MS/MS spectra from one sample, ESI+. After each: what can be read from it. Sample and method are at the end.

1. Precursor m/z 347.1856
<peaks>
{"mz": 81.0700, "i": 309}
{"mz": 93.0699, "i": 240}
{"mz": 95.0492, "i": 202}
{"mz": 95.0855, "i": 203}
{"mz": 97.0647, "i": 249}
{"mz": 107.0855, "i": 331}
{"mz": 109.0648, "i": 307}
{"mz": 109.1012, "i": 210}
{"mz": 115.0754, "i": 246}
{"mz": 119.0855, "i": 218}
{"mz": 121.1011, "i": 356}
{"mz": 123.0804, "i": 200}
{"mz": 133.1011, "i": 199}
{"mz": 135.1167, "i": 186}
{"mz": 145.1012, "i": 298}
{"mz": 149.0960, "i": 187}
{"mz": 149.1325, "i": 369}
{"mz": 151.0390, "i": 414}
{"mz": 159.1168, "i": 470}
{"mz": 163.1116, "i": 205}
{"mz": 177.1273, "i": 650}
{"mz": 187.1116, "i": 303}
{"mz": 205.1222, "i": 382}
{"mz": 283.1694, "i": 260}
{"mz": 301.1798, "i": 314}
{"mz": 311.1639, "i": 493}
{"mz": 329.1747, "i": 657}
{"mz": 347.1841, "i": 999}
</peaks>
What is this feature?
Composition C20H27O5+; not identified further. RT 8.4 min.
Peaks:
- 81.0700: C6H9+
- 93.0699: C7H9+
- 95.0492: C6H7O+
- 95.0855: C7H11+
- 97.0647: C6H9O+
- 107.0855: C8H11+
- 109.0648: C7H9O+
- 109.1012: C8H13+
- 115.0754: C6H11O2+
- 119.0855: C9H11+
- 123.0804: C8H11O+
- 133.1011: C10H13+
- 135.1167: C10H15+
- 145.1012: C11H13+
- 149.0960: C10H13O+
- 149.1325: C11H17+
- 151.0390: C8H7O3+
- 159.1168: C12H15+
- 163.1116: C11H15O+
- 177.1273: C12H17O+
- 187.1116: C13H15O+
- 205.1222: C13H17O2+
- 283.1694: C19H23O2+
- 301.1798: C19H25O3+
- 311.1639: C20H23O3+
- 329.1747: C20H25O4+
- 347.1841: precursor

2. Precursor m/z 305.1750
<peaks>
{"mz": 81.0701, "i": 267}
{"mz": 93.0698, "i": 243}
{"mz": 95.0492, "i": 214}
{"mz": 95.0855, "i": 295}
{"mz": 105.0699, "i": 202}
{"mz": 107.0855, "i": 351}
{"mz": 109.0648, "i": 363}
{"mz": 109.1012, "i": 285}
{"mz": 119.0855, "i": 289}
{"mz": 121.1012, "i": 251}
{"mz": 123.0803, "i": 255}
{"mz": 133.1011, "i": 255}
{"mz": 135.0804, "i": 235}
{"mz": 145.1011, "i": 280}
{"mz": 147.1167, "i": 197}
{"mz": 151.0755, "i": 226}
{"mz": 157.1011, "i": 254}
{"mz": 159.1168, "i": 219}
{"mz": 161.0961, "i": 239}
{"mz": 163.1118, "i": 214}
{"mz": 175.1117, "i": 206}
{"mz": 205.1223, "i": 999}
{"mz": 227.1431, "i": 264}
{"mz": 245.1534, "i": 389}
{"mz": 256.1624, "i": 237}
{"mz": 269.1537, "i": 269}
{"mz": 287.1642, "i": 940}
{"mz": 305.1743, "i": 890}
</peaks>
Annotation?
Composition C18H25O4+; not identified further. RT 8.4 min.
Peaks:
- 81.0701: C6H9+
- 93.0698: C7H9+
- 95.0492: C6H7O+
- 95.0855: C7H11+
- 105.0699: C8H9+
- 107.0855: C8H11+
- 109.0648: C7H9O+
- 109.1012: C8H13+
- 119.0855: C9H11+
- 123.0803: C8H11O+
- 133.1011: C10H13+
- 135.0804: C9H11O+
- 145.1011: C11H13+
- 147.1167: C11H15+
- 151.0755: C9H11O2+
- 157.1011: C12H13+
- 159.1168: C12H15+
- 161.0961: C11H13O+
- 163.1118: C11H15O+
- 175.1117: C12H15O+
- 205.1223: C13H17O2+
- 227.1431: C16H19O+
- 245.1534: C16H21O2+
- 269.1537: C18H21O2+
- 287.1642: C18H23O3+
- 305.1743: precursor

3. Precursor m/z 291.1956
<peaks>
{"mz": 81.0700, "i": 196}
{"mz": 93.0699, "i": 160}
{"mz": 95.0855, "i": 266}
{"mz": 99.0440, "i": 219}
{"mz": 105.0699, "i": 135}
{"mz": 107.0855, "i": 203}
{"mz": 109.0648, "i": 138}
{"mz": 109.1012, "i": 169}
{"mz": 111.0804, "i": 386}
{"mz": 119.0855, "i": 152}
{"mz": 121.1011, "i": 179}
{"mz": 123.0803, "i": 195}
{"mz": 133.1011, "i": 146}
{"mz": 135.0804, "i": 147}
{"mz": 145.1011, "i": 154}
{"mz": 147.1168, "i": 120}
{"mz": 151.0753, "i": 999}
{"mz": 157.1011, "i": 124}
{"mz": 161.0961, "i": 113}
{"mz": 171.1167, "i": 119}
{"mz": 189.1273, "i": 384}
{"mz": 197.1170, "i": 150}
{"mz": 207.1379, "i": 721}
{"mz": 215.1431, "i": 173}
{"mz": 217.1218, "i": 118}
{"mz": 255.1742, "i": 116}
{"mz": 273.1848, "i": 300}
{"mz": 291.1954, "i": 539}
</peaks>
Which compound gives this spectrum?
Composition C18H27O3+; not identified further. RT 8.4 min.
Peaks:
- 81.0700: C6H9+
- 93.0699: C7H9+
- 95.0855: C7H11+
- 99.0440: C5H7O2+
- 105.0699: C8H9+
- 107.0855: C8H11+
- 109.0648: C7H9O+
- 109.1012: C8H13+
- 111.0804: C7H11O+
- 119.0855: C9H11+
- 123.0803: C8H11O+
- 133.1011: C10H13+
- 135.0804: C9H11O+
- 145.1011: C11H13+
- 147.1168: C11H15+
- 151.0753: C9H11O2+
- 157.1011: C12H13+
- 161.0961: C11H13O+
- 171.1167: C13H15+
- 189.1273: C13H17O+
- 197.1170: C11H17O3+
- 207.1379: C13H19O2+
- 215.1431: C15H19O+
- 217.1218: C14H17O2+
- 255.1742: C18H23O+
- 273.1848: C18H25O2+
- 291.1954: precursor

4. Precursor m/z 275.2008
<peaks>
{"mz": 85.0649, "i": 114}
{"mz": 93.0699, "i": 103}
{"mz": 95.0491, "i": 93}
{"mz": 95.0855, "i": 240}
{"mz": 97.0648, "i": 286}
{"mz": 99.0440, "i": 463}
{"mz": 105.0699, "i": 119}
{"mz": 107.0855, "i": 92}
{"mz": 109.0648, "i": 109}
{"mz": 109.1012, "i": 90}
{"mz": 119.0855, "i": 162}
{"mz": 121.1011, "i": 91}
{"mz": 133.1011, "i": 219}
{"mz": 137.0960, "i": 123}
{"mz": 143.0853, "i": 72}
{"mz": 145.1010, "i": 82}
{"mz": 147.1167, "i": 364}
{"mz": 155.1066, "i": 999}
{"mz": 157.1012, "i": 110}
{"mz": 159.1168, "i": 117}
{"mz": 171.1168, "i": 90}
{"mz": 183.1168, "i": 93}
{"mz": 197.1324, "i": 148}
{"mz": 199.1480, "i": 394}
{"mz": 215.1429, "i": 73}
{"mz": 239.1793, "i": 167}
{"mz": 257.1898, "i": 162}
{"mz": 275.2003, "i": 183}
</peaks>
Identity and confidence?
Composition C18H27O2+; not identified further. RT 8.4 min.
Structure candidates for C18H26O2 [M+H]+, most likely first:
- CC(=O)C=CC=C(C)C=CC1=C(C)C(O)CCC1(C)C, p=8%
- CC(=O)C=CC=C(C)C=CC12OC1(C)CCCC2(C)C, p=6%
- something else, p=86%
Peaks:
- 85.0649: C5H9O+
- 93.0699: C7H9+
- 95.0491: C6H7O+
- 95.0855: C7H11+
- 97.0648: C6H9O+
- 99.0440: C5H7O2+
- 105.0699: C8H9+
- 107.0855: C8H11+
- 109.0648: C7H9O+
- 109.1012: C8H13+
- 119.0855: C9H11+
- 133.1011: C10H13+
- 137.0960: C9H13O+
- 143.0853: C11H11+
- 145.1010: C11H13+
- 147.1167: C11H15+
- 155.1066: C9H15O2+
- 157.1012: C12H13+
- 159.1168: C12H15+
- 171.1168: C13H15+
- 197.1324: C15H17+
- 199.1480: C15H19+
- 215.1429: C15H19O+
- 239.1793: C18H23+
- 257.1898: C18H25O+
- 275.2003: precursor

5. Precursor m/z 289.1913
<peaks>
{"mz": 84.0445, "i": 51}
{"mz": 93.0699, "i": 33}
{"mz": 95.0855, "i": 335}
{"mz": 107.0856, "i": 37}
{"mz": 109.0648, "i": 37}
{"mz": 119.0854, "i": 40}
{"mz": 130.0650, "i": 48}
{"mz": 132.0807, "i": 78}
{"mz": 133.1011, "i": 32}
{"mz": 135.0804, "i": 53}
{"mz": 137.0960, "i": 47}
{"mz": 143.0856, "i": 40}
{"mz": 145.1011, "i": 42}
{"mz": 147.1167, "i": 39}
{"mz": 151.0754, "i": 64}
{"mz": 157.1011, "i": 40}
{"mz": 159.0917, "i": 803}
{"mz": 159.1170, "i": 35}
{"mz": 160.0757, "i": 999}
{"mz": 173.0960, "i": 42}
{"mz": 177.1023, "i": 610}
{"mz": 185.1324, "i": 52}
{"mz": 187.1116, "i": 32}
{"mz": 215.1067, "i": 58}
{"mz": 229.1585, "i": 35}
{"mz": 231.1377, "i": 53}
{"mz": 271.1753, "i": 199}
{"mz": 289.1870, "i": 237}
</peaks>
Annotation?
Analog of Trp-C7:0 (CCCCCCC(=O)NC(Cc1c[nH]c2ccccc12)C(=O)O); mass difference -27.9949, -CO. That gives C17H24N2O2 ([M+H]+). The link is tentative. RT 8.4 min.
Peaks:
- 95.0855: C7H11+
- 130.0650: C9H8N+
- 132.0807: C9H10N+
- 159.0917: C10H11N2+
- 160.0757: C10H10NO+
- 177.1023: C10H13N2O+

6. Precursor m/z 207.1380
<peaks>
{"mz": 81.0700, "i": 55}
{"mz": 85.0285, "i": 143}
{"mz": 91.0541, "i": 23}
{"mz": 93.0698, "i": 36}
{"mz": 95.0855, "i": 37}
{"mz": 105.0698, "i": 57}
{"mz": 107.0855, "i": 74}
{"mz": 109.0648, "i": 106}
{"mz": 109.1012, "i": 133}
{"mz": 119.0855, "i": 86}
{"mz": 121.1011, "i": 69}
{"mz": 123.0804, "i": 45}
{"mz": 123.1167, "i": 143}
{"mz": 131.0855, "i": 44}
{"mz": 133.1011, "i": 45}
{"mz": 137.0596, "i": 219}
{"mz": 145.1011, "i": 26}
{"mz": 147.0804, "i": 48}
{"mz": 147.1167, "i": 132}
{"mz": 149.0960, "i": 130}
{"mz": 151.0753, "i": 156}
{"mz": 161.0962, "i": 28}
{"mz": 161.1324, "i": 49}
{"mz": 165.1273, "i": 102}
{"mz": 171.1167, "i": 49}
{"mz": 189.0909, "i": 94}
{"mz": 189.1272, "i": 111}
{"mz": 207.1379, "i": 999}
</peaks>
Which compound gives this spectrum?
Composition C13H19O2+; not identified further. RT 8.5 min.
Peaks:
- 81.0700: C6H9+
- 85.0285: C4H5O2+
- 91.0541: C7H7+
- 93.0698: C7H9+
- 95.0855: C7H11+
- 105.0698: C8H9+
- 107.0855: C8H11+
- 109.0648: C7H9O+
- 109.1012: C8H13+
- 119.0855: C9H11+
- 123.0804: C8H11O+
- 123.1167: C9H15+
- 131.0855: C10H11+
- 133.1011: C10H13+
- 137.0596: C8H9O2+
- 145.1011: C11H13+
- 147.0804: C10H11O+
- 147.1167: C11H15+
- 149.0960: C10H13O+
- 151.0753: C9H11O2+
- 161.0962: C11H13O+
- 161.1324: C12H17+
- 165.1273: C11H17O+
- 171.1167: C13H15+
- 189.1272: C13H17O+
- 207.1379: precursor

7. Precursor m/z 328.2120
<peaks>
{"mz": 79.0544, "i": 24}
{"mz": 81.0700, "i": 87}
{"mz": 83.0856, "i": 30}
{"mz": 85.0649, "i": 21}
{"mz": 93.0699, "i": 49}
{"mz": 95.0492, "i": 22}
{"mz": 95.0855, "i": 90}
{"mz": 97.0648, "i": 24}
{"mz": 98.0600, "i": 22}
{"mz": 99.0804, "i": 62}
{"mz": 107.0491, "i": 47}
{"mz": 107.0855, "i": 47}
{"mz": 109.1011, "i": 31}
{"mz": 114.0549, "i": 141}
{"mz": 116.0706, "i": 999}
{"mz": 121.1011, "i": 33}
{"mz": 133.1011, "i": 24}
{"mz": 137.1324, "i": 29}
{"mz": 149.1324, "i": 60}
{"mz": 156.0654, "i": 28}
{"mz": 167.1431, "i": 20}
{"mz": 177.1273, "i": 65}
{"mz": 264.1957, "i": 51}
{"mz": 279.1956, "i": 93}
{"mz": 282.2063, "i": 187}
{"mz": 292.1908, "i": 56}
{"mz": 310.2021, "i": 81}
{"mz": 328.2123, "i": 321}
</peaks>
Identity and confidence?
Composition C17H30NO5+; not identified further. RT 8.5 min.
Peaks:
- 81.0700: C6H9+
- 93.0699: C7H9+
- 95.0855: C7H11+
- 99.0804: C6H11O+
- 107.0491: C7H7O+
- 107.0855: C8H11+
- 114.0549: C5H8NO2+
- 116.0706: C5H10NO2+
- 149.1324: C11H17+
- 177.1273: C12H17O+
- 264.1957: C16H26NO2+
- 282.2063: C16H28NO3+
- 292.1908: C17H26NO3+
- 310.2021: C17H28NO4+
- 328.2123: precursor

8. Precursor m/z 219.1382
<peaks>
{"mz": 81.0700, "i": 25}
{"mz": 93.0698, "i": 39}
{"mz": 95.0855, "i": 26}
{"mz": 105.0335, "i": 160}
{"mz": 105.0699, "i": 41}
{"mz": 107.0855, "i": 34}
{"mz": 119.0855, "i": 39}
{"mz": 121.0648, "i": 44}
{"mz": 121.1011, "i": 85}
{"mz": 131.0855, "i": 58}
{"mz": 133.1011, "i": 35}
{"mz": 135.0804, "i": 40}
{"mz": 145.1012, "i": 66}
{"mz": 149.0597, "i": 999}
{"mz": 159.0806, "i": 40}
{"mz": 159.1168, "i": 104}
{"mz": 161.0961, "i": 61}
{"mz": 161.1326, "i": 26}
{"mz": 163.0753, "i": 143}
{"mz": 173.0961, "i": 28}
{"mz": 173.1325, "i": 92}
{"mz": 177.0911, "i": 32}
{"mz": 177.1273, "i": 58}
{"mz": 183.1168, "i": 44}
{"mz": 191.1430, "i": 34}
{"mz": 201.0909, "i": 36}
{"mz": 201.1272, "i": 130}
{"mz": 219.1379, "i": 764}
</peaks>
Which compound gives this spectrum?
Composition C14H19O2+; not identified further. RT 8.5 min.
Peaks:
- 105.0335: C7H5O+
- 105.0699: C8H9+
- 121.0648: C8H9O+
- 131.0855: C10H11+
- 145.1012: C11H13+
- 149.0597: C9H9O2+
- 159.0806: C11H11O+
- 159.1168: C12H15+
- 161.0961: C11H13O+
- 163.0753: C10H11O2+
- 173.1325: C13H17+
- 177.1273: C12H17O+
- 183.1168: C14H15+
- 201.1272: C14H17O+
- 219.1379: precursor

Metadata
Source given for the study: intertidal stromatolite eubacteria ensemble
Mass spectrometer: Q Exactive
Site: S10
Method: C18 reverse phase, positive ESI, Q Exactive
Material: pool water (dissolved organic matter)
Setting: stromatolite barrage pool
Project: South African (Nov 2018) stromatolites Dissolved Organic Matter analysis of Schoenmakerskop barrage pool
